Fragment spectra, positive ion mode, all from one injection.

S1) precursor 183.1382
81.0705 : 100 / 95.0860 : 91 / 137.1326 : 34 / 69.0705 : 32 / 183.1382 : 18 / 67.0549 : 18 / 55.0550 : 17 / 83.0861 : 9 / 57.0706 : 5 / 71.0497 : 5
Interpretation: Ion formula C11H19O2+; adduct and structure open. (p = 1.00). RT = 10.4 min.
Peak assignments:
  55.0550 C4H7+
  57.0706 C4H9+
  67.0549 C5H7+
  69.0705 C5H9+
  71.0497 C4H7O+
  81.0705 C6H9+
  83.0861 C6H11+
  95.0860 C7H11+ (C4H8O2 lost)
  137.1326 C10H17+ (CH2O2 lost)
  183.1382 C11H19O2+ (precursor)

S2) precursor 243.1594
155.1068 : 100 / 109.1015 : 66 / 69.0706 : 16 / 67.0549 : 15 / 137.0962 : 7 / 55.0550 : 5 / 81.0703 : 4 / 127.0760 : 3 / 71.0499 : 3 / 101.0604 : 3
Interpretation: Likely formula C13H22O4 ([M+H]+, ion C13H23O4+). (p = 0.97). RT = 9.6 min.
Peak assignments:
  55.0550 C4H7+
  67.0549 C5H7+
  69.0706 C5H9+
  81.0703 C6H9+
  109.1015 C8H13+
  137.0962 C9H13O+
  155.1068 C9H15O2+ (C4H8O2 lost)
Possible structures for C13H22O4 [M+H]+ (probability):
  (4-butyl-2-methyl-5-oxooxolan-3-yl) 2-methylpropanoate, CCCCC1C(=O)OC(C)C1OC(=O)C(C)C (0.25)
  something else (0.75)

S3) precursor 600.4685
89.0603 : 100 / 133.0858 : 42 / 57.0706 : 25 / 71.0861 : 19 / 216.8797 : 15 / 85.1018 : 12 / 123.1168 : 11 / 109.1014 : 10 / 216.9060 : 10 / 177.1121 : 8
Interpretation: Tentative: Polidocanol (C30H62O10, [M+NH4]+), CCCCCCCCCCCCOCCOCCOCCOCCOCCOCCOCCOCCOCCO, or a close isomer. Branching and double-bond position are not determined by this spectrum. RT = 10.5 min.
Peak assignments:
  57.0706 C4H9+
  71.0861 C5H11+
  85.1018 C6H13+
  89.0603 C4H9O2+
  133.0858 C6H13O3+
  177.1121 C8H17O4+

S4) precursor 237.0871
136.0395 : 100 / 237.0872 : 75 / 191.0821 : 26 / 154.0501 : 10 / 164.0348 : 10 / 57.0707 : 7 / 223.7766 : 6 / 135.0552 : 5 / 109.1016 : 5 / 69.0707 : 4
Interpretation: Ion formula C11H13N2O4+; adduct and structure open. (p = 1.00). RT = 10.2 min.
Peak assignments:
  57.0707 C4H9+
  69.0707 C5H9+
  109.1016 C8H13+
  135.0552 C7H7N2O+
  136.0395 C7H6NO2+
  154.0501 C7H8NO3+ (C4H5NO lost)
  164.0348 C8H6NO3+ (C3H7NO lost)
  191.0821 C10H11N2O2+ (CH2O2 lost)
  237.0872 C11H13N2O4+ (precursor)

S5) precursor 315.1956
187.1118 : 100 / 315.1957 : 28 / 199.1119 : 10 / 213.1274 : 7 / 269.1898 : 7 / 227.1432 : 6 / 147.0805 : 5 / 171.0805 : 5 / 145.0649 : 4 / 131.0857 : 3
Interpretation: Level 2: 1,4a-dimethyl-9-oxo-7-propan-2-yl-3,4,10,10a-tetrahydro-2H-phenanthrene-1-carboxylic acid | C20H26O3 | [M+H]+ | CC(C)c1ccc2c(c1)C(=O)CC1C(C)(C(=O)O)CCCC21C. RT = 9.8 min.
Peak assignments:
  131.0857 C10H11+
  145.0649 C10H9O+
  147.0805 C10H11O+
  171.0805 C12H11O+
  187.1118 C13H15O+
  199.1119 C14H15O+
  213.1274 C15H17O+
  227.1432 C16H19O+ (C4H8O2 lost)
  269.1898 C19H25O+ (CH2O2 lost)
  315.1957 C20H27O3+ (precursor)

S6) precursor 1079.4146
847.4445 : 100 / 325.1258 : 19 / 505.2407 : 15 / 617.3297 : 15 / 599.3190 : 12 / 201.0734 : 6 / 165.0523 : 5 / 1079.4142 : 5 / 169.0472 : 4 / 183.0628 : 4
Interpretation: [M+Na]+, C52H74Cl2O18, CCc1c(Cl)c(O)c(Cl)c(O)c1C(=O)OC1C(C)OC(OCC2=CC=CCC(O)C(C)=CC(CC)C(OC3OC(C)(C)C(OC(=O)C(C)C)C(O)C3O)C(C)=CC(C)=CCC(C(C)O)OC2=O)C(OC)C1O, Fidaxomicin [level 2] Stereochemistry is not determined. RT = 9.8 min.
Peak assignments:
  165.0523 C7H10NaO3+
  169.0472 C6H10NaO4+
  183.0628 C7H12NaO4+
  201.0734 C7H14NaO5+
  325.1258 C14H22NaO7+
  1079.4142 C52H74Cl2NaO18+ (precursor)

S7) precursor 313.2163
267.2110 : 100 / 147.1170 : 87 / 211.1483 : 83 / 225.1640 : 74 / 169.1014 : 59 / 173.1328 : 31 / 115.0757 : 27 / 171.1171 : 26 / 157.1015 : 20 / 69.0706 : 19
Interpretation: Ion formula C21H29O2+; adduct and structure open. Class: Prenol lipids. (p = 1.00). RT = 10.5 min.
Peak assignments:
  69.0706 C5H9+
  115.0757 C6H11O2+
  147.1170 C11H15+
  157.1015 C12H13+
  169.1014 C13H13+
  171.1171 C13H15+
  173.1328 C13H17+
  211.1483 C16H19+
  225.1640 C17H21+ (C4H8O2 lost)
  267.2110 C20H27+ (CH2O2 lost)

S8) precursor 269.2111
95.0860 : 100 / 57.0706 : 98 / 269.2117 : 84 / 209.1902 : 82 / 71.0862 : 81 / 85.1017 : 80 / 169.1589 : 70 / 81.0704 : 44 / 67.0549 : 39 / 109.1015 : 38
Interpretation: Ion formula C16H29O3+; adduct and structure open. (p = 1.00). RT = 9.7 min.
Peak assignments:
  57.0706 C4H9+
  67.0549 C5H7+
  71.0862 C5H11+
  81.0704 C6H9+
  85.1017 C6H13+
  95.0860 C7H11+
  109.1015 C8H13+
  169.1589 C11H21O+
  209.1902 C14H25O+ (C2H4O2 lost)
  269.2117 C16H29O3+ (precursor)

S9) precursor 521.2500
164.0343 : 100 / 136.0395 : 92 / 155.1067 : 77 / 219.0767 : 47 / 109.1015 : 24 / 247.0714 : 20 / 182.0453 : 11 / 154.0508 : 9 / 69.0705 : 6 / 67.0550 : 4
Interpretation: Level 2: Antimycin A3 | C26H36N2O9 | [M+H]+ | CCCCC1C(=O)OC(C)C(NC(=O)c2cccc(NC=O)c2O)C(=O)OC(C)C1OC(=O)CC(C)C. RT = 9.6 min.
Peak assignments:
  67.0550 C5H7+
  109.1015 C8H13+
  136.0395 C7H6NO2+ from *c1cccc(NC=O)c1O
  154.0508 C7H8NO3+
  155.1067 C9H15O2+
  164.0343 C8H6NO3+ from *C(=O)c1cccc(NC=O)c1O
  182.0453 C8H8NO4+
  219.0767 C11H11N2O3+
  247.0714 C12H11N2O4+

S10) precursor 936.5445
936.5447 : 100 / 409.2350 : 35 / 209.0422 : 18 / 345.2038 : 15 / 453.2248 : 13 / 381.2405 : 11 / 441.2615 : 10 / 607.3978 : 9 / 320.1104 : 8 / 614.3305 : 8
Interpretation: Ion formula C51H79NNaO13+; adduct and structure open. (p = 1.00). RT = 10.3 min.
Peak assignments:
  209.0422 C8H10NaO5+
  320.1104 C14H19NNaO6+
  345.2038 C19H30NaO4+
  381.2405 C23H34NaO3+
  409.2350 C24H34NaO4+
  441.2615 C25H38NaO5+
  453.2248 C25H34NaO6+
  607.3978 C36H56NaO6+
  614.3305 C32H49NNaO9+
  936.5447 C51H79NNaO13+ (precursor)

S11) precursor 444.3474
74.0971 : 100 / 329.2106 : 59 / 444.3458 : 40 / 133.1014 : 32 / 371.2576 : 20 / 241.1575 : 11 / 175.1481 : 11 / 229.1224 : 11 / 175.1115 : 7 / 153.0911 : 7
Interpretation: Likely formula C28H45NO3 ([M+H]+, ion C28H46NO3+). (p = 0.81). RT = 10.5 min.
Peak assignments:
  74.0971 C4H12N+
  133.1014 C10H13+
  153.0911 C9H13O2+
  175.1115 C12H15O+
  175.1481 C13H19+
  229.1224 C15H17O2+
  329.2106 C21H29O3+
  371.2576 C24H35O3+ (C4H11N lost)
  444.3458 C28H46NO3+ (precursor)
Possible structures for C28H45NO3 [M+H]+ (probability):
  CC(C)CNC(=O)CCC(C)C1CCC2C3C(=O)CC4CC(=O)CCC4(C)C3CCC12C (in silico) (0.15)
  CC1CC2NC(=O)C=CC2(C)C2CCC3(C)C(C(C)CCC(=O)OC(C)(C)C)CCC3C12 (0.03)
  something else (0.82)

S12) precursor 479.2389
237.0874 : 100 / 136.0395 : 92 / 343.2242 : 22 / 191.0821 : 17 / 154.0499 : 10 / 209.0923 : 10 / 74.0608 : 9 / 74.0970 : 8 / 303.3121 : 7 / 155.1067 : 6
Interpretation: Likely formula C24H34N2O8 ([M+H]+, ion C24H35N2O8+). Class: Carboxylic acids and derivatives. (p = 0.98). RT = 10.2 min.
Peak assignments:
  74.0608 C3H8NO+
  74.0970 C4H12N+
  136.0395 C7H6NO2+
  154.0499 C7H8NO3+
  155.1067 C9H15O2+
  191.0821 C10H11N2O2+
  209.0923 C10H13N2O3+
  237.0874 C11H13N2O4+
  343.2242 C17H31N2O5+

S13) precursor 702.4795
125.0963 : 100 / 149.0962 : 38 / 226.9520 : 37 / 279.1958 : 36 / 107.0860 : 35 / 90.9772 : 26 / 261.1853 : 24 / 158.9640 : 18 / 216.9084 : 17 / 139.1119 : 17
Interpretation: Likely formula C37H64O11 ([M+NH4]+, ion C37H68NO11+). (p = 0.96). RT = 10.3 min.
Peak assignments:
  107.0860 C8H11+
  125.0963 C8H13O+
  139.1119 C9H15O+
  149.0962 C10H13O+
  261.1853 C17H25O2+
  279.1958 C17H27O3+
Possible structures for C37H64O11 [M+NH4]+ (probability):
  CCC1(C2OC(C3OC(O)(CO)C(C)CC3C)CC2C)CCC(C2(C)CCC3(CC(O)C(C)C(C(C)C(OC)C(C)C(=O)OC)O3)O2)O1 (0.12)
  CCC1(C2OC(C3OC(CO)(OC)C(C)CC3C)CC2C)CCC(C2(C)CCC3(CC(O)C(C)C(C(C)C(OC)C(C)C(=O)O)O3)O2)O1 (0.04)
  CCC1(C2CCC(CC)(C3OC(C4OC(O)(CO)C(C)CC4C)CC3C)O2)CCC2(CC(O)C(C)C(C(C)C(OC)C(C)C(=O)O)O2)O1 (0.03)
  something else (0.81)

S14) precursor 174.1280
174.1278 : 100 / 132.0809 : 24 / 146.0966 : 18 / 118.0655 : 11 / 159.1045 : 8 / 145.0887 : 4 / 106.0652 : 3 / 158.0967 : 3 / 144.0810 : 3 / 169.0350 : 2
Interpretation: Tentative: 2,2,4-Trimethyl-1,2-dihydroquinoline (C12H15N, [M+H]+), c1cccc2c1C(C)=CC(C)(C)N2, or a close isomer. RT = 10.0 min.
Peak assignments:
  118.0655 C8H8N+ (C4H8 lost)
  132.0809 C9H10N+ (C3H6 lost)
  144.0810 C10H10N+ (C2H6 lost)
  145.0887 C10H11N+•
  158.0967 C11H12N+ (CH4 lost)
  159.1045 C11H13N+•
  174.1278 C12H16N+ (precursor)

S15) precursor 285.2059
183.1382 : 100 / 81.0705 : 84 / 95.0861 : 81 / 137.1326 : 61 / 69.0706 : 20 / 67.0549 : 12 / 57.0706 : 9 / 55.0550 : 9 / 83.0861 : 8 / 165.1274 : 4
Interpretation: Likely formula C16H28O4 ([M+H]+, ion C16H29O4+). (p = 0.96). RT = 10.4 min.
Peak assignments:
  55.0550 C4H7+
  57.0706 C4H9+
  67.0549 C5H7+
  69.0706 C5H9+
  81.0705 C6H9+
  83.0861 C6H11+
  95.0861 C7H11+
  137.1326 C10H17+
  165.1274 C11H17O+
  183.1382 C11H19O2+

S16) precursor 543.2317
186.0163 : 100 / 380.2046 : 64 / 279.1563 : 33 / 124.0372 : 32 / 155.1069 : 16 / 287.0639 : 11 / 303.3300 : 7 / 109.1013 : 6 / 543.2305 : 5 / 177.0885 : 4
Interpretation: [M+Na]+ of C26H36N2O9: Antimycin A3, CCCCC1C(=O)OC(C)C(NC(=O)c2cccc(NC=O)c2O)C(=O)OC(C)C1OC(=O)CC(C)C, or an isomer much like it. (p = 0.96). RT = 9.6 min.
Peak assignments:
  109.1013 C8H13+
  124.0372 C4H7NNaO2+
  155.1069 C9H15O2+
  177.0885 C9H14NaO2+
  186.0163 C8H5NNaO3+
  287.0639 C12H12N2NaO5+
  380.2046 C18H31NNaO6+
  543.2305 C26H36N2NaO9+ (precursor)
Possible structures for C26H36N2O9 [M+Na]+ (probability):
  Antimycin A3, CCCCC1C(=O)OC(C)C(NC(=O)c2cccc(NC=O)c2O)C(=O)OC(C)C1OC(=O)CC(C)C (0.38)
  Antimycin A3a 2'R-epimer, CCCCC1C(=O)OC(C)C(NC(=O)c2cccc(NC=O)c2O)C(=O)OC(C)C1OC(=O)C(C)CC (0.06)
  CCCCOC1C(C)OC(=O)C(NC(=O)c2cccc(NC=O)c2O)C(C)OC(=O)C1CCC1COC1 (0.06)
  CCCCC1C(=O)OC(C)C(NC(=O)c2ccc(NC=O)c(O)c2)C(=O)OC(C)C1OC(=O)C(C)(C)C (0.04)
  something else (0.46)

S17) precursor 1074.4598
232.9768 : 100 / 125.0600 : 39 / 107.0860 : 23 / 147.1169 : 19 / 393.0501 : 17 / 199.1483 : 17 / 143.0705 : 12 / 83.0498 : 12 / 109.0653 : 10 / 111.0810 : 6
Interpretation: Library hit: Fidaxomicin; C52H74Cl2O18; [M+NH4]+; CCc1c(Cl)c(O)c(Cl)c(O)c1C(=O)OC1C(C)OC(OCC2=CC=CCC(O)C(C)=CC(CC)C(OC3OC(C)(C)C(OC(=O)C(C)C)C(O)C3O)C(C)=CC(C)=CCC(C(C)O)OC2=O)C(OC)C1O. Isomers are not excluded. RT = 9.8 min.
Peak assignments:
  83.0498 C5H7O+
  107.0860 C8H11+
  109.0653 C7H9O+
  111.0810 C7H11O+
  125.0600 C7H9O2+
  143.0705 C7H11O3+
  147.1169 C11H15+
  199.1483 C15H19+
  232.9768 C9H7Cl2O3+
  393.0501 C16H19Cl2O7+

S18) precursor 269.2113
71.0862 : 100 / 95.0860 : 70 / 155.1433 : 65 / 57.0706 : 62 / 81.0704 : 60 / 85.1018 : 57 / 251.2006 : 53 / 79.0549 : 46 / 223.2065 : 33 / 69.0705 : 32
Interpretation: Level 3: related to the [M+H-H2O]+ ion of 8-hydroxy-8-(3-octyloxiran-2-yl)octanoic acid, CCCCCCCCC1OC1C(O)CCCCCCC(=O)O, with -C2H4 (-28.0313 Da). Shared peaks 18, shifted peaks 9. That gives C16H29O3+. The formula is firmer than the structure. RT = 10.1 min.
Peak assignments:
  57.0706 C4H9+
  69.0705 C5H9+
  71.0862 C5H11+
  79.0549 C6H7+
  81.0704 C6H9+
  85.1018 C6H13+
  95.0860 C7H11+
  155.1433 C10H19O+
  223.2065 C15H27O+ (CH2O2 lost)
  251.2006 C16H27O2+ (H2O lost)

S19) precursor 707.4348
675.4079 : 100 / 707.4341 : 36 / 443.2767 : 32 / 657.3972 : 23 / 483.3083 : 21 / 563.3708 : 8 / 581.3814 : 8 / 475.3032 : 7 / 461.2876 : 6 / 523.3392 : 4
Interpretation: Likely formula C37H64O11 ([M+Na]+, ion C37H64NaO11+). (p = 1.00). RT = 10.3 min.
Peak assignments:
  443.2767 C25H40NaO5+
  461.2876 C25H42NaO6+
  475.3032 C26H44NaO6+
  483.3083 C28H44NaO5+
  675.4079 C36H60NaO10+ (CH4O lost)
  707.4341 C37H64NaO11+ (precursor)
Possible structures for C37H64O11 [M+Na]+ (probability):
  CCC1(C2OC(C3OC(CO)(OC)C(C)CC3C)CC2C)CCC(C2(C)CCC3(CC(O)C(C)C(C(C)C(OC)C(C)C(=O)O)O3)O2)O1 (0.30)
  CCC1(C2OC(C3OC(O)(CO)C(C)CC3C)CC2C)CCC(C2(C)CCC3(CC(O)C(C)C(C(C)C(OC)C(C)C(=O)OC)O3)O2)O1 (0.10)
  CCC1(C2CCC(CC)(C3OC(C4OC(O)(CO)C(C)CC4C)CC3C)O2)CCC2(CC(O)C(C)C(C(C)C(OC)C(C)C(=O)O)O2)O1 (0.05)
  CCC1(C2OC(C3OC(O)(CO)C(C)CC3C)CC2C)CCC(C2(C)CCC3(CC(OC)C(C)C(C(C)C(OC)C(C)C(=O)O)O3)O2)O1 (0.05)
  something else (0.50)

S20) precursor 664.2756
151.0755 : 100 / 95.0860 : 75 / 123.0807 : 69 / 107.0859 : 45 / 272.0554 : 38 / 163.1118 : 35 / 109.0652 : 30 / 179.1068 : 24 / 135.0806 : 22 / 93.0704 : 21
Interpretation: Ion formula C36H42NO11+; adduct and structure open. (p = 0.93). RT = 10.0 min.
Peak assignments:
  93.0704 C7H9+
  95.0860 C7H11+
  107.0859 C8H11+
  109.0652 C7H9O+
  123.0807 C8H11O+
  135.0806 C9H11O+
  151.0755 C9H11O2+
  163.1118 C11H15O+
  179.1068 C11H15O2+
  272.0554 C14H10NO5+

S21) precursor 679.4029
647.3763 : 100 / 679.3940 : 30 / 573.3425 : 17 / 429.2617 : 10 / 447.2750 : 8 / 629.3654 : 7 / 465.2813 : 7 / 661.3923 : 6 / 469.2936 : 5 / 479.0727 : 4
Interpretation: Likely formula C35H60O11 ([M+Na]+, ion C35H60NaO11+). (p = 0.98). RT = 10.0 min.
Peak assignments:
  429.2617 C24H38NaO5+
  447.2750 C26H39O6+
  469.2936 C27H42NaO5+
  647.3763 C34H56NaO10+ (CH4O lost)
  661.3923 C35H58NaO10+ (H2O lost)
Possible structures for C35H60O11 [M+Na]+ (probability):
  Monensin B, COC(C(C)C(=O)O)C(C)C1OC2(CCC(C)(C3CCC(C)(C4OC(C5OC(O)(CO)C(C)CC5C)CC4C)O3)O2)CC(O)C1C (0.51)
  COC(C(C)C(=O)O)C(C)C1OC2(CCC(C)(C3CCC(C)(C4OC(C5OC(C)(O)C(C)CC5C)CC4(C)O)O3)O2)CC(O)C1C (in silico) (0.03)
  something else (0.46)

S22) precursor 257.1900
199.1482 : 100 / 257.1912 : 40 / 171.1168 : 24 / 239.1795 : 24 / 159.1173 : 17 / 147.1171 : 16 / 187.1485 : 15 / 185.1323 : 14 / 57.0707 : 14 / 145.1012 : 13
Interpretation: Ion formula C18H25O+; adduct and structure open. (p = 0.99). RT = 9.8 min.
Peak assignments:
  57.0707 C4H9+
  145.1012 C11H13+
  147.1171 C11H15+
  159.1173 C12H15+ (C6H10O lost)
  171.1168 C13H15+ (C5H10O lost)
  185.1323 C14H17+ (C4H8O lost)
  187.1485 C14H19+ (C4H6O lost)
  199.1482 C15H19+ (C3H6O lost)
  239.1795 C18H23+ (H2O lost)
  257.1912 C18H25O+ (precursor)

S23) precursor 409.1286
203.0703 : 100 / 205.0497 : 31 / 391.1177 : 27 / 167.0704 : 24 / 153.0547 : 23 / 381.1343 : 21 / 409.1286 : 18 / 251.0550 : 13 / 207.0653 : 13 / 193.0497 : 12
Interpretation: Ion formula C23H21O7+; adduct and structure open. (p = 1.00). RT = 9.8 min.
Peak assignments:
  153.0547 C8H9O3+
  167.0704 C9H11O3+
  193.0497 C10H9O4+
  203.0703 C12H11O3+
  205.0497 C11H9O4+
  207.0653 C11H11O4+
  251.0550 C12H11O6+
  381.1343 C22H21O6+ (CO lost)
  391.1177 C23H19O6+ (H2O lost)
  409.1286 C23H21O7+ (precursor)

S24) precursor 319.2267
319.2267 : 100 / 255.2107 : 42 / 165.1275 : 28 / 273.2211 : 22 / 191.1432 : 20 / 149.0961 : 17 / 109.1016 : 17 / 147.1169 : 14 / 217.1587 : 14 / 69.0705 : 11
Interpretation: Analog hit: 7-hydroxy-1,4a-dimethyl-9-oxo-7-propan-2-yl-2,3,4,4b,5,6,10,10a-octahydrophenanthrene-1-carboxylic acid | CC(C)C1(O)C=C2C(=O)CC3C(C)(C(=O)O)CCCC3(C)C2CC1 | [M+H-H2O]+ | delta +2.0157 | +H2. 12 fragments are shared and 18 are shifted. Ion formula C20H31O3+. The link is tentative. RT = 10.0 min.
Peak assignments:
  109.1016 C8H13+
  147.1169 C11H15+
  149.0961 C10H13O+
  165.1275 C11H17O+
  191.1432 C13H19O+
  217.1587 C15H21O+
  255.2107 C19H27+ (CH2O2 + H2O lost)
  273.2211 C19H29O+ (CH2O2 lost)
  319.2267 C20H31O3+ (precursor)

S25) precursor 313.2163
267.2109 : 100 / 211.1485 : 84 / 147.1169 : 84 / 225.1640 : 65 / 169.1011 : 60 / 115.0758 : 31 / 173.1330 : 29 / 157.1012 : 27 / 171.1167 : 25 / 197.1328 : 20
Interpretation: Ion formula C21H29O2+; adduct and structure open. (p = 1.00). RT = 9.5 min.
Peak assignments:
  115.0758 C6H11O2+
  147.1169 C11H15+
  157.1012 C12H13+
  169.1011 C13H13+
  171.1167 C13H15+
  173.1330 C13H17+
  197.1328 C15H17+
  211.1485 C16H19+
  225.1640 C17H21+ (C4H8O2 lost)
  267.2109 C20H27+ (CH2O2 lost)

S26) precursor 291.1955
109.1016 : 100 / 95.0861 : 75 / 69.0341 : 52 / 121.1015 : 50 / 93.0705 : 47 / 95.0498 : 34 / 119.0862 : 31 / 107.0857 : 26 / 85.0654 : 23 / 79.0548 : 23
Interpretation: Ion formula C18H27O3+; adduct and structure open. (p = 0.99). RT = 10.4 min.
Peak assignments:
  69.0341 C4H5O+
  79.0548 C6H7+
  85.0654 C5H9O+
  93.0705 C7H9+
  95.0498 C6H7O+
  95.0861 C7H11+
  107.0857 C8H11+
  109.1016 C8H13+
  119.0862 C9H11+
  121.1015 C9H13+

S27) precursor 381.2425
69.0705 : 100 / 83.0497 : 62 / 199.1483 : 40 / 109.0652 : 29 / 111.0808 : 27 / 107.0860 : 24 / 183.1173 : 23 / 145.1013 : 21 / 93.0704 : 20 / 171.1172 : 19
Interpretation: Ion formula C25H33O3+; adduct and structure open. (p = 1.00). RT = 9.8 min.
Peak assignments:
  69.0705 C5H9+
  83.0497 C5H7O+
  93.0704 C7H9+
  107.0860 C8H11+
  109.0652 C7H9O+
  111.0808 C7H11O+
  145.1013 C11H13+
  171.1172 C13H15+
  183.1173 C14H15+
  199.1483 C15H19+

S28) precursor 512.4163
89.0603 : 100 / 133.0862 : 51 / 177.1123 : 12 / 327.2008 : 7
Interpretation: Likely formula C26H54O8 ([M+NH4]+, ion C26H58NO8+). (p = 0.96). RT = 10.4 min.
Peak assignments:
  89.0603 C4H9O2+
  133.0862 C6H13O3+
  177.1123 C8H17O4+
  327.2008 C14H31O8+
Possible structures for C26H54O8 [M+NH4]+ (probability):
  Dodecylheptaglycol, CCCCCCCCCCCCOCCOCCOCCOCCOCCOCCOCCO (0.30)
  CCCCCCCCCCC(C)OCCOCCOCCOCCOCCOCCOCCO (in silico) (0.05)
  something else (0.65)

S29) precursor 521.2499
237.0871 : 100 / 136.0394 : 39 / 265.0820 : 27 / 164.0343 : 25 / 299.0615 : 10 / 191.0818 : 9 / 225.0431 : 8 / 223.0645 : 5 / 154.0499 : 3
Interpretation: Neutral formula C26H36N2O9 ([M+H]+); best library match Antimycin A3, SMILES CCCCC1C(=O)OC(C)C(NC(=O)c2cccc(NC=O)c2O)C(=O)OC(C)C1OC(=O)CC(C)C. RT = 10.3 min.
Peak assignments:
  136.0394 C7H6NO2+ from *c1cccc(NC=O)c1O
  154.0499 C7H8NO3+
  164.0343 C8H6NO3+ from *C(=O)c1cccc(NC=O)c1O
  191.0818 C10H11N2O2+
  237.0871 C11H13N2O4+
  265.0820 C12H13N2O5+

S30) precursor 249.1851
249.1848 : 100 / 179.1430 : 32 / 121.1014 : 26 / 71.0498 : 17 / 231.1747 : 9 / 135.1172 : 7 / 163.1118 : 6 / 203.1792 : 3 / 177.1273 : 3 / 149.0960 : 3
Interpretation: Ion formula C16H25O2+; adduct and structure open. (p = 0.99). RT = 9.5 min.
Peak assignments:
  71.0498 C4H7O+
  121.1014 C9H13+
  135.1172 C10H15+
  149.0960 C10H13O+
  163.1118 C11H15O+ (C5H10O lost)
  177.1273 C12H17O+ (C4H8O lost)
  179.1430 C12H19O+ (C4H6O lost)
  203.1792 C15H23+ (CH2O2 lost)
  231.1747 C16H23O+ (H2O lost)
  249.1848 C16H25O2+ (precursor)

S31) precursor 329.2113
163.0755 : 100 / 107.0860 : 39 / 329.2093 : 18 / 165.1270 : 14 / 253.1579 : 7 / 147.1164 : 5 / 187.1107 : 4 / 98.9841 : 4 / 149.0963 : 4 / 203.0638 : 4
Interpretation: Ion formula C21H29O3+; adduct and structure open. (p = 1.00). RT = 9.6 min.
Peak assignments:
  107.0860 C8H11+
  147.1164 C11H15+
  149.0963 C10H13O+
  163.0755 C10H11O2+
  165.1270 C11H17O+
  329.2093 C21H29O3+ (precursor)

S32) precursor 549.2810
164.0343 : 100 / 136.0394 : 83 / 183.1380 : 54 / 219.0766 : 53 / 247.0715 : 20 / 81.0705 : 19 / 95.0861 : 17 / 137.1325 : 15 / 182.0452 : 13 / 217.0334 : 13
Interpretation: [M+H]+, C28H40N2O9, CCCCCCC1C(=O)OC(C)C(NC(=O)c2cccc(NC=O)c2O)C(=O)OC(C)C1OC(=O)CC(C)C, Antimycin A [level 2]. RT = 10.0 min.
Peak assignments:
  81.0705 C6H9+
  95.0861 C7H11+
  136.0394 C7H6NO2+ from *c1cccc(NC=O)c1O
  137.1325 C10H17+
  164.0343 C8H6NO3+ from *C(=O)c1cccc(NC=O)c1O
  182.0452 C8H8NO4+
  183.1380 C11H19O2+
  219.0766 C11H11N2O3+
  247.0715 C12H11N2O4+

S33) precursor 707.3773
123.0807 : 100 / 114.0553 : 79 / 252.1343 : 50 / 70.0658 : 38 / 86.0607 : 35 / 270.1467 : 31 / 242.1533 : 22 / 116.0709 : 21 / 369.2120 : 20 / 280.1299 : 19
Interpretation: Likely formula C37H50N6O8 ([M+H]+, ion C37H51N6O8+). (p = 0.96). RT = 9.5 min.
Peak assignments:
  70.0658 C4H8N+
  86.0607 C4H8NO+
  114.0553 C5H8NO2+
  116.0709 C5H10NO2+
  123.0807 C8H11O+
  242.1533 C14H18N4+•
  252.1343 C12H18N3O3+
  270.1467 C14H22O5+•
  280.1299 C13H18N3O4+
Possible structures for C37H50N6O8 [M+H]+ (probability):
  CCCC=CC=CC(=O)NC(Cc1ccccc1)C(=O)NC1COC(=O)C2CCCN2C(=O)C(C)NC(=O)C(C)N(C)C(=O)C2CCCN2C1=O (in silico) (0.19)
  something else (0.81)

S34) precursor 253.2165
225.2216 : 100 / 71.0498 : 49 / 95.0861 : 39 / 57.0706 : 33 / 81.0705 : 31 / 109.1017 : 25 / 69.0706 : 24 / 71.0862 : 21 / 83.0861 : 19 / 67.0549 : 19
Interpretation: Ion formula C16H29O2+; adduct and structure open. (p = 1.00). RT = 10.3 min.
Peak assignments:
  57.0706 C4H9+
  67.0549 C5H7+
  69.0706 C5H9+
  71.0498 C4H7O+
  71.0862 C5H11+
  81.0705 C6H9+
  83.0861 C6H11+
  95.0861 C7H11+
  109.1017 C8H13+
  225.2216 C15H29O+ (CO lost)

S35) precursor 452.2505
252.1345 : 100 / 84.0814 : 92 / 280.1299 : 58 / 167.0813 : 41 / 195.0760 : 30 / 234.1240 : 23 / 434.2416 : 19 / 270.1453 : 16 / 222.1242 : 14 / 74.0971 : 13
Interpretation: Ion formula C21H34N5O6+; adduct and structure open. (p = 0.99). RT = 9.5 min.
Peak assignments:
  74.0971 C4H12N+
  84.0814 C5H10N+
  167.0813 C8H11N2O2+
  195.0760 C9H11N2O3+
  222.1242 C11H16N3O2+
  234.1240 C12H16N3O2+
  252.1345 C12H18N3O3+
  270.1453 C12H20N3O4+
  280.1299 C13H18N3O4+
  434.2416 C21H32N5O5+ (H2O lost)

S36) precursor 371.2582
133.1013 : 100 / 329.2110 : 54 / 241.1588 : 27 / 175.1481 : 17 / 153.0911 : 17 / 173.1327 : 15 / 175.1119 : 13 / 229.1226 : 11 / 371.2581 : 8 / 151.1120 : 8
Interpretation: Ion formula C24H35O3+; adduct and structure open. (p = 0.95). RT = 10.5 min.
Peak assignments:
  133.1013 C10H13+
  151.1120 C10H15O+
  153.0911 C9H13O2+
  173.1327 C13H17+
  175.1119 C12H15O+
  175.1481 C13H19+
  229.1226 C15H17O2+
  241.1588 C17H21O+
  329.2110 C21H29O3+ (C3H6 lost)
  371.2581 C24H35O3+ (precursor)

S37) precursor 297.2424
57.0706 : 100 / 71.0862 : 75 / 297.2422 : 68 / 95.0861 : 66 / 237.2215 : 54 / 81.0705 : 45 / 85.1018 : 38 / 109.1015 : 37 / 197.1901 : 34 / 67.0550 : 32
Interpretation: Ion formula C18H33O3+; adduct and structure open. (p = 1.00). RT = 10.2 min.
Peak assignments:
  57.0706 C4H9+
  67.0550 C5H7+
  71.0862 C5H11+
  81.0705 C6H9+
  85.1018 C6H13+
  95.0861 C7H11+
  109.1015 C8H13+
  197.1901 C13H25O+
  237.2215 C16H29O+ (C2H4O2 lost)
  297.2422 C18H33O3+ (precursor)

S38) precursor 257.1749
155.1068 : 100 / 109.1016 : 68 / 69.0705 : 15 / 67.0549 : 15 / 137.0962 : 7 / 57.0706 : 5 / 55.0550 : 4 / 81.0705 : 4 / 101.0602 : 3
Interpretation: Likely formula C14H24O4 ([M+H]+, ion C14H25O4+). (p = 0.98). RT = 9.9 min.
Peak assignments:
  55.0550 C4H7+
  57.0706 C4H9+
  67.0549 C5H7+
  69.0705 C5H9+
  109.1016 C8H13+
  137.0962 C9H13O+
  155.1068 C9H15O2+

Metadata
Acquired on: Q Exactive HF
Preparation in this study: Natural product mixture at 5 ug/mL; Q Exactive HF; acquisition modes DDA, DIA (SWATH-like) and AIF.
Material: mixture of natural product standards
Run type: standard
Method: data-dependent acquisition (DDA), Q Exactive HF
Dose: 5 ug/mL
Dataset: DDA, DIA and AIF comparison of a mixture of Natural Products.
Tags: DDA MS/MS, DIA, AIF, Natural Products
Accession: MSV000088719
